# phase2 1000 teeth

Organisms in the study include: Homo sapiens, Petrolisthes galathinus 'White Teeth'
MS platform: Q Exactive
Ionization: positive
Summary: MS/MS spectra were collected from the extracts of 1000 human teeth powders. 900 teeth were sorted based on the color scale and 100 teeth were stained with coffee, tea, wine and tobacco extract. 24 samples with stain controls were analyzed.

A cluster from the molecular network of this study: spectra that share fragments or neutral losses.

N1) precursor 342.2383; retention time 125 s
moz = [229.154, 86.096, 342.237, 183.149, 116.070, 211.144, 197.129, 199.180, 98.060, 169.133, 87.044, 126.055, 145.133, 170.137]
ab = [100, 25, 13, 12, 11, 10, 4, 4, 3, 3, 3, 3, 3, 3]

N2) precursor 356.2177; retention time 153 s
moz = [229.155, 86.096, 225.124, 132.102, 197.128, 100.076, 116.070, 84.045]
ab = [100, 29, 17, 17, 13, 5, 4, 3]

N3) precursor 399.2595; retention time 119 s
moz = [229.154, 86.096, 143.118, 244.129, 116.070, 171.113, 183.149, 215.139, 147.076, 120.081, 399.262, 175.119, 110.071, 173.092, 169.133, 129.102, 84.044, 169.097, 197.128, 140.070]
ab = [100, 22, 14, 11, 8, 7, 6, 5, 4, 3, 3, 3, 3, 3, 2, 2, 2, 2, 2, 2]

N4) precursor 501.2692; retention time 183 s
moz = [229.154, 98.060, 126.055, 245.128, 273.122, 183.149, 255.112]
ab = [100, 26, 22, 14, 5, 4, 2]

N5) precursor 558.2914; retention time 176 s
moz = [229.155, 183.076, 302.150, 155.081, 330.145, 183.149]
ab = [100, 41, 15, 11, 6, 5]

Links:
N2 vs N1: delta m/z 13.979, +O -H2
N4 vs N1: delta m/z 159.031, +C9H5NO2
N3 vs N1: delta m/z 57.021, +C2H3NO
N5 vs N4: delta m/z 57.022, +C2H3NO

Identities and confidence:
N1: Characteristic ions: 86.096 leucine/isoleucine immonium. Tentative: diprotin A (C17H31N3O4, [M+H]+), CCC(C)C(N)C(=O)N1CCCC1C(=O)NC(C(=O)O)C(C)CC, or a close isomer. (Carboxylic acids and derivatives)
N2: Assigned ions: 229.155 C11H21N2O3+, 86.096 C5H12N+. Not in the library, but it fragments like diprotin A (CCC(C)C(N)C(=O)N1CCCC1C(=O)NC(C(=O)O)C(C)CC) offset by +13.9793 = +O -H2. That gives C17H29N3O5 ([M+H]+). Probably CH2 oxidized to a carbonyl; the site is not known. The scaffold is a hypothesis.
N4: Fragment formulas: 229.154 C11H21N2O3+, 126.055 C6H8NO2+, 98.060 C5H8NO+. The ion is C26H37N4O6+.
N3: Fragment formulas: 244.129 C10H18N3O4+, 229.154 C11H21N2O3+, 143.118 C7H15N2O+, 86.096 C5H12N+. Ion C19H35N4O5+, likely [M+H]+ of C19H34N4O5; structure open. Likely class: Polypeptides.
N5: Ion C28H40N5O7+, likely [M+H]+ of C28H39N5O7; structure open. Likely class: Polypeptides.
